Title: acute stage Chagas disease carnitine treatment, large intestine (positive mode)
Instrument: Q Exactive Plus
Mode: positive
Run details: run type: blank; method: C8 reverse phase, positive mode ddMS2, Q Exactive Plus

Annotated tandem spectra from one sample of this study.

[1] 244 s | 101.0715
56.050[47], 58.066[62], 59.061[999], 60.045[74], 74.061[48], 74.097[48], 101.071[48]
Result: Ion C4H9N2O+, likely [M+H]+ of C4H8N2O; structure open. Likely class: Carboxylic acids and derivatives.
Possible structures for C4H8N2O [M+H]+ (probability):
CC(=O)N(C)C=N (in silico) 20%
not listed 80%

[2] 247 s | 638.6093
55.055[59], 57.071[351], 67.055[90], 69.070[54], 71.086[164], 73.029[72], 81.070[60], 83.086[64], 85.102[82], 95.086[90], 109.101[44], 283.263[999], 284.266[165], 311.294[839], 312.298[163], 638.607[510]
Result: Ion formula C40H80NO4+; adduct and structure open.

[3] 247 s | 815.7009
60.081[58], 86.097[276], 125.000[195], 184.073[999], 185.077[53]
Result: Fragments are those of a sphingomyelin. Mass fits SM 42:1;O2, C47H95N2O6P, as [M+H]+.

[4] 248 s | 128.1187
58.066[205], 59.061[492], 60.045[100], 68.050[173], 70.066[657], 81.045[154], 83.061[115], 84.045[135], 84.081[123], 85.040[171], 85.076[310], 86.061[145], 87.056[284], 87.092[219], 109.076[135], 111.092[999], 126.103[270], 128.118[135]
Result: Ion formula C6H14N3+; adduct and structure open.

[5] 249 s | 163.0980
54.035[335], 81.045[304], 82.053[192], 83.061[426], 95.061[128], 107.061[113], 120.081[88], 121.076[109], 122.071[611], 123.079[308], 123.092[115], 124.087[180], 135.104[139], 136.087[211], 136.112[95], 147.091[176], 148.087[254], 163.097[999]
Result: Peaks explained: 136.087 C7H10N3+, 124.087 C6H10N3+, 122.071 C6H8N3+, 83.061 C4H7N2+, 81.045 C4H5N2+, 54.035 C3H4N+. Ion formula C8H11N4+; adduct and structure open.

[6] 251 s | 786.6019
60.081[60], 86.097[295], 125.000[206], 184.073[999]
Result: Assigned ions: 184.073 C5H15NO4P+, 86.097 C5H12N+. Lipid: PC 36:2 (C44H84NO8P, [M+H]+).

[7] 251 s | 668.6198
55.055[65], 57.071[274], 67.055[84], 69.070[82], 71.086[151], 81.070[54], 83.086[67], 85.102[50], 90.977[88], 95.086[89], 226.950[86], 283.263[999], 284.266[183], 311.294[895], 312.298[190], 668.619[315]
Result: Best ion formula, uncertain: C41H82NO5+.

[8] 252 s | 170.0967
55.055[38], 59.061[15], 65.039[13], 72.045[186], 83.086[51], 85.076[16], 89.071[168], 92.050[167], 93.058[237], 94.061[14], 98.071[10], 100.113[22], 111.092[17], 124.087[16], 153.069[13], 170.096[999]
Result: Peaks explained: 92.050 C6H6N+, 65.039 C5H5+, 55.055 C4H7+. Ion formula C12H12N+; adduct and structure open. Likely class: Benzene and substituted derivatives.

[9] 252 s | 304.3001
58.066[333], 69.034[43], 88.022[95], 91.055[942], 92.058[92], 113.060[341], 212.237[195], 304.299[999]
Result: Main product ions: 212.237 C14H30N+, 91.055 C7H7+, 58.066 C3H8N+. [M]+ of C21H38N: Benzododecinium, CCCCCCCCCCCC[N+](C)(C)Cc1ccccc1, or an isomer much like it. Likely class: Benzene and substituted derivatives.
Possible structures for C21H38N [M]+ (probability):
Benzododecinium, CCCCCCCCCCCC[N+](C)(C)Cc1ccccc1 95%
not listed 5%

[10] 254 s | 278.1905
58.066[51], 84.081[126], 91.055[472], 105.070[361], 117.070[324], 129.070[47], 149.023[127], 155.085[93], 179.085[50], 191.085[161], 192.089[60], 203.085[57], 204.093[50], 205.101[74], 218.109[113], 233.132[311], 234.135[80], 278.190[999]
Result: Ion formula C20H24N+; adduct and structure open. Likely class: Dibenzocycloheptenes.

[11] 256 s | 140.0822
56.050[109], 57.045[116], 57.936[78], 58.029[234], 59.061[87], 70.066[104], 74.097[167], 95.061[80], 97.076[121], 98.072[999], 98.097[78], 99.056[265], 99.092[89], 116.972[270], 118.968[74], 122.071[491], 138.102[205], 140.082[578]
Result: Ion formula C6H10N3O+; adduct and structure open.

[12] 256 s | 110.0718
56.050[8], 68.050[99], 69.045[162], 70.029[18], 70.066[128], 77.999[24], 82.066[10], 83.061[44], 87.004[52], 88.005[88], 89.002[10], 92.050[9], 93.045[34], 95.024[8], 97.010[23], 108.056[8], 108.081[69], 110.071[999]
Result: Ion formula C5H8N3+; adduct and structure open.

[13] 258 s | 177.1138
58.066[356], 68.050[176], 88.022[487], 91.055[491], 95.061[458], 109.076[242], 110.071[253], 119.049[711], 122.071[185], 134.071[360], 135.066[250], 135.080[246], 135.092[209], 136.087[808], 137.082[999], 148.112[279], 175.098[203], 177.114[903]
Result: Assigned ions: 137.082 C6H9N4+, 136.087 C7H10N3+. Ion formula C9H13N4+; adduct and structure open.

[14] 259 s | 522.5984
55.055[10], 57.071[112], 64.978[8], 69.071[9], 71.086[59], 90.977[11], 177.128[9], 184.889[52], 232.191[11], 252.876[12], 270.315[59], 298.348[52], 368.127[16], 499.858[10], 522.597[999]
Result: Ion formula C36H76N+; adduct and structure open. Likely class: Organonitrogen compounds.

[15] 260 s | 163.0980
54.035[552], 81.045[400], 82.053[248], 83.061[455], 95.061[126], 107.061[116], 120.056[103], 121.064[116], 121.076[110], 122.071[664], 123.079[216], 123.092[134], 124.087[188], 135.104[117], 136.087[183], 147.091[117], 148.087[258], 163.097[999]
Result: Peaks explained: 122.071 C6H8N3+, 83.061 C4H7N2+, 54.035 C3H4N+. Ion formula C8H11N4+; adduct and structure open.

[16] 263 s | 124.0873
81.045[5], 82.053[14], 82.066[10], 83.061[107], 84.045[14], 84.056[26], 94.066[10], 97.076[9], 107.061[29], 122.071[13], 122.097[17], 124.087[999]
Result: Fragments: 107.061 C6H7N2+, 84.056 C3H6N3+, 83.061 C4H7N2+, 82.066 C5H8N+. Ion formula C6H10N3+; adduct and structure open.

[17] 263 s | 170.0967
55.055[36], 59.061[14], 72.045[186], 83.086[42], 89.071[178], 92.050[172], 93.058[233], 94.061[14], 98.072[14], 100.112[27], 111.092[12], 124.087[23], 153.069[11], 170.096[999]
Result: Assigned ions: 92.050 C6H6N+, 55.055 C4H7+. Ion formula C12H12N+; adduct and structure open. Likely class: Benzene and substituted derivatives.

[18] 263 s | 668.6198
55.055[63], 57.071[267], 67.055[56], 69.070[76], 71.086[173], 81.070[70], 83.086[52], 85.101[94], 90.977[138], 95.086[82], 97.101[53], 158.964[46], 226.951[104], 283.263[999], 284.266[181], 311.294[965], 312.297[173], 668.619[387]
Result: Fragment formulas: 311.294 C20H39O2+, 283.263 C18H35O2+, 95.086 C7H11+, 85.101 C6H13+, 71.086 C5H11+, 57.071 C4H9+. Best ion formula, uncertain: C41H82NO5+.

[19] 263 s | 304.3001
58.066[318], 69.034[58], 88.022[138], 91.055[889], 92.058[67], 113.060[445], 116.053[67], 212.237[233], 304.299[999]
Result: [M]+ of C21H38N: Benzododecinium, CCCCCCCCCCCC[N+](C)(C)Cc1ccccc1, or an isomer much like it. Likely class: Benzene and substituted derivatives.
Possible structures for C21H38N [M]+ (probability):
Benzododecinium, CCCCCCCCCCCC[N+](C)(C)Cc1ccccc1 96%
not listed 4%

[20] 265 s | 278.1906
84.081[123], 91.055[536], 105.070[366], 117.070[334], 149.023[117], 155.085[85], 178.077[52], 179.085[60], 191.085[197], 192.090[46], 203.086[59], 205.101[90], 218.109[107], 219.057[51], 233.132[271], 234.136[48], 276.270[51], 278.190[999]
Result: Main product ions: 233.132 C18H17+, 191.085 C15H11+, 117.070 C9H9+, 105.070 C8H9+, 91.055 C7H7+, 84.081 C5H10N+. Ion formula C20H24N+; adduct and structure open. Likely class: Dibenzocycloheptenes.

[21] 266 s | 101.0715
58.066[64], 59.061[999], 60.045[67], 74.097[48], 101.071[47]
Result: Ion C4H9N2O+, likely [M+H]+ of C4H8N2O; structure open. Likely class: Carboxylic acids and derivatives.
Possible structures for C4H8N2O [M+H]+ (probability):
CC(=O)N(C)C=N (in silico) 20%
not listed 80%

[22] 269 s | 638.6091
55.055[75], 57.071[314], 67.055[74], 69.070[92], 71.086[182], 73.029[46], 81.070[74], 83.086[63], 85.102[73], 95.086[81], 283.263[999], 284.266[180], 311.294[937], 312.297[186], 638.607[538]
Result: Ion formula C40H80NO4+; adduct and structure open.

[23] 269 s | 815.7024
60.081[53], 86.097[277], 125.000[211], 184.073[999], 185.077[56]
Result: Fragment formulas: 184.073 C5H15NO4P+, 125.000 C2H6O4P+, 86.097 C5H12N+. SM 42:1;O2, C47H95N2O6P, [M+H]+; sphingomyelin by its class-specific fragments.

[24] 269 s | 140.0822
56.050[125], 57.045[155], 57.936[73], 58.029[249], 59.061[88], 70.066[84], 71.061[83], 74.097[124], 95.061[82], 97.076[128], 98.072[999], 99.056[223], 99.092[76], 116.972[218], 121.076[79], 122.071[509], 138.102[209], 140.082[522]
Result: Main product ions: 122.071 C6H8N3+, 98.072 C4H8N3+, 58.029 C2H4NO+. Ion C6H10N3O+, likely [M+H]+ of C6H9N3O; structure open.

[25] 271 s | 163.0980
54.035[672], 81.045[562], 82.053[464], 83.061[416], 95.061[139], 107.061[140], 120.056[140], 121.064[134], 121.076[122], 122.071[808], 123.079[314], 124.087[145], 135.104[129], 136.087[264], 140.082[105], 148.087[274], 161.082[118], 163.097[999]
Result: Ion formula C8H11N4+; adduct and structure open.

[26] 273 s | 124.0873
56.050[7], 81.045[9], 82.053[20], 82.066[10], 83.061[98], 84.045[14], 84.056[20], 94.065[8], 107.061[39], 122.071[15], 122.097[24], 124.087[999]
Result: Fragment formulas: 107.061 C6H7N2+, 84.056 C3H6N3+, 83.061 C4H7N2+, 82.066 C5H8N+. Ion formula C6H10N3+; adduct and structure open.

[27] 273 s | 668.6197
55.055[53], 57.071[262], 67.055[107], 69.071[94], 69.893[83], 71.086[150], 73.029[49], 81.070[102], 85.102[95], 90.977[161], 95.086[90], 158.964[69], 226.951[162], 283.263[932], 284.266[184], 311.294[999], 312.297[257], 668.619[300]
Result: Best ion formula, uncertain: C41H82NO5+.

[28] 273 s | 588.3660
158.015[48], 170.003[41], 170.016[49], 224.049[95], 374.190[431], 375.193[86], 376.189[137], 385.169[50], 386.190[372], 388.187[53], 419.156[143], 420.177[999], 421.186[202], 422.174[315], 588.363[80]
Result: Unassigned.

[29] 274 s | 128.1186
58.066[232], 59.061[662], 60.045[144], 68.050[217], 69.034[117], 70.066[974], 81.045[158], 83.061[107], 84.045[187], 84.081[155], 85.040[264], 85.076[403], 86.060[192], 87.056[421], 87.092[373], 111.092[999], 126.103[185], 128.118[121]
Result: Ion formula C6H14N3+; adduct and structure open.
